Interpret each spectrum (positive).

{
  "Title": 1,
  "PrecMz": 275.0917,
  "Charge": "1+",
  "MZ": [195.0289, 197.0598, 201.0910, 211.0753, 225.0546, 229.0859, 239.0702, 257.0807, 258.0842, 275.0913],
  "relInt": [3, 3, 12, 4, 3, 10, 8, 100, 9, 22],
  "annotation": ["", "", "C13H13O2+", "", "", "C14H13O3+", "C15H11O3+", "C15H13O4+", "", "C15H15O5+ precursor"]
}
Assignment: Composition C15H15O5+; not identified further. Likely class: Benzopyrans. Observed at 229 s.

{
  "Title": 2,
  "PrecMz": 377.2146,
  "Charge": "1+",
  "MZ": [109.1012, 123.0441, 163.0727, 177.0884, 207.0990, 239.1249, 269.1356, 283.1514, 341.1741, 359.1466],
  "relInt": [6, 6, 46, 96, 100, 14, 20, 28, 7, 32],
  "annotation": ["C8H13+", "", "C6H7N6+", "C7H9N6+", "C8H11N6O+", "C8H19N2O6+", "", "C11H19N6O3+", "", ""]
}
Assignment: [M+H]+ of C14H28N6O6; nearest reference COCN(CO)c1nc(N(COC)COC)nc(N(COC)COC)n1, or a close isomer. Observed at 230 s.

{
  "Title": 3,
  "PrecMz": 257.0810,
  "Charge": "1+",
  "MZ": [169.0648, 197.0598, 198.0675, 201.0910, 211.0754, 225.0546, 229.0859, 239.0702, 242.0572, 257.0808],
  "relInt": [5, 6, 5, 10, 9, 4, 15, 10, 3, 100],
  "annotation": ["C12H9O+", "C13H9O2+", "C13H10O2+•", "C13H13O2+", "C14H11O2+", "C14H9O3+", "C14H13O3+", "C15H11O3+", "C14H10O4+•", "C15H13O4+ precursor"]
}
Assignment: Composition C15H13O4+; not identified further. Observed at 230 s.

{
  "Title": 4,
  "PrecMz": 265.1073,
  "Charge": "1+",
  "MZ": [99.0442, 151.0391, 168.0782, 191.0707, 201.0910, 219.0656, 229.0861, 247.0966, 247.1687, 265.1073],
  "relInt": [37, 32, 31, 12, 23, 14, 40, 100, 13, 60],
  "annotation": ["C5H7O2+", "C8H7O3+", "C9H12O3+•", "C11H11O3+", "C13H13O2+", "C12H11O4+", "C14H13O3+", "C14H15O4+", "", "C14H17O5+ precursor"]
}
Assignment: Composition C14H17O5+; not identified further. Observed at 230 s.

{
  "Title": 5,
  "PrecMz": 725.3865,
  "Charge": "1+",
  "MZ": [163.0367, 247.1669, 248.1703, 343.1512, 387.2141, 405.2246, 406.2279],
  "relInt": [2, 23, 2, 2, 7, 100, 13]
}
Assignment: No confident match or formula. Observed at 231 s.

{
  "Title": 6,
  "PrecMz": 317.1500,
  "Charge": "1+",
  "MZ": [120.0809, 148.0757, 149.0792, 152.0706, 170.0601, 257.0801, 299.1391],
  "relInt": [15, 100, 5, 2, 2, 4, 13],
  "annotation": ["C8H10N+", "C9H10NO+", "", "", "", "", "C17H19N2O3+"]
}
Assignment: Best ion formula, uncertain: C17H21N2O4+. Observed at 231 s.

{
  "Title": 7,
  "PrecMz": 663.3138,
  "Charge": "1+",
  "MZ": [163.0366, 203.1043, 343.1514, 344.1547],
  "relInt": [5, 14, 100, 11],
  "annotation": ["C7H8NaO3+", "C11H16NaO2+", "C18H24NaO5+", ""]
}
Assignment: Composition C36H48NaO10+; not identified further. Observed at 231 s.

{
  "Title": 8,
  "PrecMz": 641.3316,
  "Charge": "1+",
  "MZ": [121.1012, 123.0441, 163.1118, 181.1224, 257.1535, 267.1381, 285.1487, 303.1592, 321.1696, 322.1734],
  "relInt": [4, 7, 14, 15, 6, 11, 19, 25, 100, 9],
  "annotation": ["", "C7H7O2+", "C11H15O+", "C11H17O2+", "C17H21O2+", "C18H19O2+", "C18H21O3+", "C18H23O4+", "C18H25O5+", ""]
}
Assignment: Composition C36H49O10+; not identified further. Observed at 232 s.

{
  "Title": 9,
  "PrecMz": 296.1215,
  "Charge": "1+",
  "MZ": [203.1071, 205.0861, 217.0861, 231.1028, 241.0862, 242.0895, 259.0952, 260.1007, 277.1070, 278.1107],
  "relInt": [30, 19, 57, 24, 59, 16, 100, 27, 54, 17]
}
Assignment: Unknown. Observed at 232 s.

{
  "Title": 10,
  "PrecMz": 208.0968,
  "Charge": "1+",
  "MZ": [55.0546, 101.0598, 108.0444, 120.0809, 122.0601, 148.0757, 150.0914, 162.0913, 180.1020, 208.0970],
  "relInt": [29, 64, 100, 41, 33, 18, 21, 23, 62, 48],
  "annotation": ["C4H7+", "C5H9O2+", "C6H6NO+", "C8H10N+", "C7H8NO+", "C9H10NO+", "C9H12NO+", "C10H12NO+", "C10H14NO2+", "C11H14NO3+ precursor"]
}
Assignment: Composition C11H14NO3+; not identified further. Observed at 232 s.
Structure candidates, most likely first: 5-[2-formyl-5-(hydroxymethyl)pyrrol-1-yl]pentanoic acid, O=Cc1ccc(CO)n1CCCCC(=O)O as [M+H-H2O]+ (in silico): 6%; CC(C)C1C(=O)OCc2ccc(C=O)n21 as [M+H]+: 6%; CC(CC(=O)O)Cn1c(C=O)ccc1CO as [M+H-H2O]+ (in silico): 3%; not listed: 85%

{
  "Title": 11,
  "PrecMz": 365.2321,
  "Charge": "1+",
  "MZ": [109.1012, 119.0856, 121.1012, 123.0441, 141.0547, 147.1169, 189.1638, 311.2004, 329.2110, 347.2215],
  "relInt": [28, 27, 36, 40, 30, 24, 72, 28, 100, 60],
  "annotation": ["C8H13+", "C9H11+", "", "C7H7O2+", "C7H9O3+", "C11H15+", "C14H21+", "C21H27O2+", "C21H29O3+", "C21H31O4+"]
}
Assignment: Composition C21H33O5+; not identified further. Observed at 232 s.

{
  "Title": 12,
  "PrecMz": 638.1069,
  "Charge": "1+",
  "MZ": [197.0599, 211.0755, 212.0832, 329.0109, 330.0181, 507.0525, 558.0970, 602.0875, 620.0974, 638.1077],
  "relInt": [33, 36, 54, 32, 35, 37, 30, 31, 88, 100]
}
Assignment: No confident match or formula. Observed at 234 s.

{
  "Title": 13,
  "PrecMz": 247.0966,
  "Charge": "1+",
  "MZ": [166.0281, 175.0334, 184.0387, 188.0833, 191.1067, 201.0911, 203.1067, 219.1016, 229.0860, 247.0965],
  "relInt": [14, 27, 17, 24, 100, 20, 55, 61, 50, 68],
  "annotation": ["", "", "", "C12H12O2+•", "C12H15O2+", "C13H13O2+", "C13H15O2+", "C13H15O3+", "C14H13O3+", "C14H15O4+ precursor"]
}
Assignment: Composition C14H15O4+; not identified further. Observed at 235 s.

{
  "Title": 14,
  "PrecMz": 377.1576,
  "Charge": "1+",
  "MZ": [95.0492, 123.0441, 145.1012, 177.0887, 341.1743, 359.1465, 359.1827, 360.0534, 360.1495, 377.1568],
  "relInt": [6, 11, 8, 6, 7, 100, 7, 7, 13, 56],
  "annotation": ["C6H7O+", "C7H7O2+", "C11H13+", "C9H14NaO2+", "", "C18H24NaO6+", "", "", "", "C18H26NaO7+ precursor"]
}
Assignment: Likely formula C18H26O7 ([M+Na]+, ion C18H26NaO7+). Observed at 235 s.

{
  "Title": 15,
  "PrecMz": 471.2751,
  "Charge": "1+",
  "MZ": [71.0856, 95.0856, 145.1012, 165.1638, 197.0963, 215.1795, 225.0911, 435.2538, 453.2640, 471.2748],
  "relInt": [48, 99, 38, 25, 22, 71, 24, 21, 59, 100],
  "annotation": ["C5H11+", "C7H11+", "C11H13+", "C12H21+", "C14H13O+", "C16H23+", "C15H13O2+", "C28H35O4+", "C28H37O5+", "C28H39O6+ precursor"]
}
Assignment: Composition C28H39O6+; not identified further. Observed at 235 s.
Structure candidates for C28H38O6 [M+H]+, most likely first: Asperfloketal B, Cc1c2c(cc3c1C(O)C1OC(=O)CC4C(C)C5OC3(OC5C(C)C(C)C)C41C)CC(O)CC2: 13%; Eremoxylarin A, C=C(C=O)C1CC2(C)C(=CC1=O)C(OC(=O)C=CC(C)=CC(C)CC(C)CC)CCC2C(=O)O: 13%; not listed: 74%

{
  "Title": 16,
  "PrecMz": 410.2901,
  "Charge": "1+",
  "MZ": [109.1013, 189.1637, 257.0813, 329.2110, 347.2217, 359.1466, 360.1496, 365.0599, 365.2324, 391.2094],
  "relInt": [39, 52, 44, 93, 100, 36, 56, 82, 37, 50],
  "annotation": ["C8H13+", "C14H21+", "", "C21H29O3+", "C21H31O4+", "", "", "", "C21H33O5+", ""]
}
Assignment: Composition C23H40NO5+; not identified further. Likely class: Prenol lipids. Observed at 235 s.

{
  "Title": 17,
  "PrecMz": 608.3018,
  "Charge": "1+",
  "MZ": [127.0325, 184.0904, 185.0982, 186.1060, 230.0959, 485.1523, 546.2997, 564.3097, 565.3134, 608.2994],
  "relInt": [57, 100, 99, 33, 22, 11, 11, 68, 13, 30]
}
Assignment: Not annotated. Observed at 236 s.

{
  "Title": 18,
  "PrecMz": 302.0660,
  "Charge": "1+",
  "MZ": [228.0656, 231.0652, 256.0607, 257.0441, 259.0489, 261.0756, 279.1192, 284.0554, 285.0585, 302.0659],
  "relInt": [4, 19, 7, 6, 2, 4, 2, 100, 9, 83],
  "annotation": ["C13H10NO3+", "C13H11O4+", "C14H10NO4+", "C14H9O5+", "", "", "", "C15H10NO5+", "", "C15H12NO6+ precursor"]
}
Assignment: Likely formula C15H11NO6 ([M+H]+, ion C15H12NO6+). Observed at 238 s.

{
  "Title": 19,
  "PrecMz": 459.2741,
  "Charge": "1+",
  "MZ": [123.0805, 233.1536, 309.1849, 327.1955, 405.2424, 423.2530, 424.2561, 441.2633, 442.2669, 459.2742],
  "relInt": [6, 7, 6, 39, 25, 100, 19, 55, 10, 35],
  "annotation": ["C8H11O+", "C15H21O2+", "C21H25O2+", "C21H27O3+", "C27H33O3+", "C27H35O4+", "", "C27H37O5+", "", "C27H39O6+ precursor"]
}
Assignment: Composition C27H39O6+; not identified further. Observed at 240 s.

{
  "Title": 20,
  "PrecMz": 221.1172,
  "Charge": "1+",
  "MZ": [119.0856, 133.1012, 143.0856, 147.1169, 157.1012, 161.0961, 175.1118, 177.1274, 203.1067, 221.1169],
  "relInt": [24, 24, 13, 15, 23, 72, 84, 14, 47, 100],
  "annotation": ["C9H11+", "C10H13+", "C11H11+", "C11H15+", "C12H13+", "C11H13O+", "C12H15O+", "C12H17O+", "C13H15O2+", "C13H17O3+ precursor"]
}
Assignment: Composition C13H17O3+; not identified further. Observed at 241 s.

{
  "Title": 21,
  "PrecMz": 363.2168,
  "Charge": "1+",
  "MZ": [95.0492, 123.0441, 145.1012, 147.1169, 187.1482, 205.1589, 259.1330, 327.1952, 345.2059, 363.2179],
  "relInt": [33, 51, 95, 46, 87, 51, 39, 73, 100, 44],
  "annotation": ["C6H7O+", "C7H7O2+", "C11H13+", "C11H15+", "C14H19+", "C14H21O+", "C16H19O3+", "C21H27O3+", "C21H29O4+", "C21H31O5+ precursor"]
}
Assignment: Composition C21H31O5+; not identified further. Observed at 243 s.

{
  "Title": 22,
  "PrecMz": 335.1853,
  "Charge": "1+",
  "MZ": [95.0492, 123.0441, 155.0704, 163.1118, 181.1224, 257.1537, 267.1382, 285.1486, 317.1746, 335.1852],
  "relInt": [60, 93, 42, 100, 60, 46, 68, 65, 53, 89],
  "annotation": ["C6H7O+", "C7H7O2+", "C8H11O3+", "C11H15O+", "C11H17O2+", "C17H21O2+", "C18H19O2+", "C18H21O3+", "C19H25O4+", "C19H27O5+ precursor"]
}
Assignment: Composition C19H27O5+; not identified further. Observed at 244 s.

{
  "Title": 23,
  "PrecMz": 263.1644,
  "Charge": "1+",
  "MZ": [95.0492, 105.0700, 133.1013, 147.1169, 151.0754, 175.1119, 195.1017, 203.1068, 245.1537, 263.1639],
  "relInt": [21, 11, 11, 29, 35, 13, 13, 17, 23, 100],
  "annotation": ["C6H7O+", "C8H9+", "C10H13+", "C11H15+", "C9H11O2+", "C12H15O+", "C11H15O3+", "C13H15O2+", "C16H21O2+", "C16H23O3+ precursor"]
}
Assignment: Composition C16H23O3+; not identified further. Observed at 245 s.

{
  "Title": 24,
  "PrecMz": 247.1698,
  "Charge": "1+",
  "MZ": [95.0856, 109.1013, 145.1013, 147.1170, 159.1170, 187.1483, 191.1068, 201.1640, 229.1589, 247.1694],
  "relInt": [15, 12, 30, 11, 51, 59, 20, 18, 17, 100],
  "annotation": ["C7H11+", "C8H13+", "C11H13+", "C11H15+", "C12H15+", "C14H19+", "C12H15O2+", "C15H21+", "C16H21O+", "C16H23O2+ precursor"]
}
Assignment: Composition C16H23O2+; not identified further. Observed at 245 s.

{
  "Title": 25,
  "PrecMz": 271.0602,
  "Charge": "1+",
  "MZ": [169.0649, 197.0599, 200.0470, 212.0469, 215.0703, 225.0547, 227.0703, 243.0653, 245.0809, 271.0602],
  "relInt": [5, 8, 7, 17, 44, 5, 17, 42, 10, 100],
  "annotation": ["C12H9O+", "C13H9O2+", "C12H8O3+•", "C13H8O3+•", "C13H11O3+", "C14H9O3+", "C14H11O3+", "C14H11O4+", "", "C15H11O5+ precursor"]
}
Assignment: Composition C15H11O5+; not identified further. Observed at 246 s.

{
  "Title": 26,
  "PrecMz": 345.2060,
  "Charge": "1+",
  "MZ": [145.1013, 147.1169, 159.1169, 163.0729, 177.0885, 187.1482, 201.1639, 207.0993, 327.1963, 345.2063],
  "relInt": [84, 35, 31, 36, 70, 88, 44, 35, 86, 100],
  "annotation": ["C11H13+", "C11H15+", "C12H15+", "", "", "C14H19+", "C15H21+", "", "C21H27O3+", "C21H29O4+ precursor"]
}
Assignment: Composition C21H29O4+; not identified further. Observed at 249 s.

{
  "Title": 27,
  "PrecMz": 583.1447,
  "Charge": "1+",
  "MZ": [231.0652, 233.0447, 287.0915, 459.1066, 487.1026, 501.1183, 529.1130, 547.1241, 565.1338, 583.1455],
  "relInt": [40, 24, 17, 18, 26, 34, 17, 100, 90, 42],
  "annotation": ["C13H11O4+", "C12H9O5+", "C16H15O5+", "C26H19O8+", "C27H19O9+", "C28H21O9+", "C29H21O10+", "C29H23O11+", "C29H25O12+", "C29H27O13+ precursor"]
}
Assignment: Likely formula C29H26O13 ([M+H]+, ion C29H27O13+). Observed at 251 s.

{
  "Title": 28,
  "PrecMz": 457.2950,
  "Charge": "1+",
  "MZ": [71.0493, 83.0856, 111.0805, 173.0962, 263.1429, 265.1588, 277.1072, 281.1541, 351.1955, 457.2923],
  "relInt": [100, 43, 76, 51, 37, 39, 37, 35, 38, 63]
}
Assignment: Not annotated. Observed at 253 s.

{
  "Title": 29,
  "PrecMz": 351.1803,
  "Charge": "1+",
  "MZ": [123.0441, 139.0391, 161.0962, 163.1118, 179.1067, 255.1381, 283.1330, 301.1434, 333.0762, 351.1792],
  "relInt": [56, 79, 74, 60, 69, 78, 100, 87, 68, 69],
  "annotation": ["C7H7O2+", "C7H7O3+", "C11H13O+", "C11H15O+", "C11H15O2+", "C17H19O2+", "C18H19O3+", "C18H21O4+", "", "C19H27O6+ precursor"]
}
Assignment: Likely formula C19H26O6 ([M+H]+, ion C19H27O6+). Observed at 253 s.
Structure candidates for C19H26O6 [M+H]+, most likely first: COC(=O)C(C)=CCCC(C)=CCC1(CC(=O)O)CC(=O)CCC1=O: 7%; C=C(CCC(=O)O)C1CCC2(C)OC3=C(CC12)C(=O)C(OC)CC3O (in silico): 3%; not listed: 90%

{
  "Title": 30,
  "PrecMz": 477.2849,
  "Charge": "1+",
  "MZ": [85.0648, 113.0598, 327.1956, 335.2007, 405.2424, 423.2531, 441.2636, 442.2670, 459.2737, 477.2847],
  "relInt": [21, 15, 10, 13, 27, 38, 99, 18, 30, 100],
  "annotation": ["C5H9O+", "C6H9O2+", "C21H27O3+", "", "C27H33O3+", "C27H35O4+", "C27H37O5+", "", "C27H39O6+", "C27H41O7+ precursor"]
}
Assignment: Composition C27H41O7+; not identified further. Observed at 253 s.

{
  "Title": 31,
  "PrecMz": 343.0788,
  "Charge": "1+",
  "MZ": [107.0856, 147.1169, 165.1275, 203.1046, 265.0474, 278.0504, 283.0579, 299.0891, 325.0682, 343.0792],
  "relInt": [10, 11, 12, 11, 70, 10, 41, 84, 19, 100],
  "annotation": ["C8H11+", "", "", "", "C14H10NaO4+", "", "C14H12NaO5+", "C15H16NaO5+", "C16H14NaO6+", "C16H16NaO7+ precursor"]
}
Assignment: Likely formula C16H16O7 ([M+Na]+, ion C16H16NaO7+). Observed at 254 s.

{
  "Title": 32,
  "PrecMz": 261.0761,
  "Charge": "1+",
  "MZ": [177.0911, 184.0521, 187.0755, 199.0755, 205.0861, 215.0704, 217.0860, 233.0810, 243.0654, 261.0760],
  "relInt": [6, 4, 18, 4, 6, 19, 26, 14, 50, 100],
  "annotation": ["C11H13O2+", "", "C12H11O2+", "C13H11O2+", "C12H13O3+", "C13H11O3+", "C13H13O3+", "C13H13O4+", "C14H11O4+", "C14H13O5+ precursor"]
}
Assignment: Composition C14H13O5+; not identified further. Observed at 254 s.

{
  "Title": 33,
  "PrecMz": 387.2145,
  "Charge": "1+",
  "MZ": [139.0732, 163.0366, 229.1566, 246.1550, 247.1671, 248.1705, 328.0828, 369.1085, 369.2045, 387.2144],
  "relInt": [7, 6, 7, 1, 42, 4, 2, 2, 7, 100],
  "annotation": ["C6H12NaO2+", "C7H8NaO3+", "C14H22NaO+", "", "C14H24NaO2+", "", "", "", "C21H30NaO4+", "C21H32NaO5+ precursor"]
}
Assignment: Likely formula C21H32O5 ([M+Na]+, ion C21H32NaO5+). Observed at 254 s.
Structure candidates for C21H32O5 [M+Na]+, most likely first: Talarolutin B, CC1CC(=O)C2=C(O1)OC1(C)CCC3C(C)(C)C(O)CC(O)C3(C)C1C2: 20%; Tricycloalternarene 6a, CC(CCC(O)C(C)(C)O)C1=CCC2(C)OC3=C(CC12)C(=O)CCC3O: 11%; Tricycloalternarene E, CC(CO)CCCC(C)C1=CCC2(C)OC3=C(CC12O)C(=O)C(O)CC3: 11%; Tricycloalternarene 6b, CC(CCC(O)C(C)(C)O)C1=CCC2(C)OC3=C(CC12)C(=O)C(O)CC3: 8%; not listed: 50%

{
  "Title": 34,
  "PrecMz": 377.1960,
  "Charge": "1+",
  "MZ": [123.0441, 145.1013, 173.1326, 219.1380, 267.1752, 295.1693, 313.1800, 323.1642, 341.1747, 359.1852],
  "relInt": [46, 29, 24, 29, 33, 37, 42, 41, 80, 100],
  "annotation": ["C7H7O2+", "C11H13+", "C13H17+", "C14H19O2+", "C19H23O+", "C20H23O2+", "C20H25O3+", "C21H23O3+", "C21H25O4+", "C21H27O5+"]
}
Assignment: Composition C21H29O6+; not identified further. Observed at 254 s.

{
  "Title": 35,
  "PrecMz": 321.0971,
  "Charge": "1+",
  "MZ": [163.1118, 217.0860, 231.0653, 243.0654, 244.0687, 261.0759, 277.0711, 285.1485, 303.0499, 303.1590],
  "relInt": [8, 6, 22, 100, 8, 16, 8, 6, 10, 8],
  "annotation": ["", "C13H13O3+", "C13H11O4+", "C14H11O4+", "", "C14H13O5+", "C14H13O6+", "", "", ""]
}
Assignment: Likely formula C16H16O7 ([M+H]+, ion C16H17O7+). Observed at 255 s.

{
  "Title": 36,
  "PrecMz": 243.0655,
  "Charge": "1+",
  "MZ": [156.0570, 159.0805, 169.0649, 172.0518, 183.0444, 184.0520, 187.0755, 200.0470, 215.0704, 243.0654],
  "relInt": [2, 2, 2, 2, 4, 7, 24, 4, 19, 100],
  "annotation": ["", "C11H11O+", "C12H9O+", "", "C12H7O2+", "C12H8O2+•", "C12H11O2+", "C12H8O3+•", "C13H11O3+", "C14H11O4+ precursor"]
}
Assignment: Composition C14H11O4+; not identified further. Observed at 255 s.

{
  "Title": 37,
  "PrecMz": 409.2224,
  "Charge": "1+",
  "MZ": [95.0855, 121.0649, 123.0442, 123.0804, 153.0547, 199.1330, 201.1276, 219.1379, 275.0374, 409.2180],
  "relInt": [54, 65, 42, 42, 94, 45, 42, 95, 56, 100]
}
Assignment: Not annotated. Observed at 255 s.

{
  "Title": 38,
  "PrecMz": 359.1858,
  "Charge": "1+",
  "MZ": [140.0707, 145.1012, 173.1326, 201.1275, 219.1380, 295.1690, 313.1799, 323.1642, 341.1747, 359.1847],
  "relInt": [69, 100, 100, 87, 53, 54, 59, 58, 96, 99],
  "annotation": ["", "C11H13+", "C13H17+", "C14H17O+", "C14H19O2+", "C20H23O2+", "C20H25O3+", "C21H23O3+", "C21H25O4+", "C21H27O5+ precursor"]
}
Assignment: Composition C21H27O5+; not identified further. Co-elutes with scan 34, which gives this ion as a fragment: possibly formed in the source. Observed at 255 s.

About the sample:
Sample origin: Alternaria
Acquired on: Q Exactive
Extract: ethyl acetate
Time: 3 weeks
Method: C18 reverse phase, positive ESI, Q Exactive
Material: fungal culture extract
Dataset: Chemical and Genetic Fungal Diversity
Keywords: LCMS, ALTERNARIA
Repository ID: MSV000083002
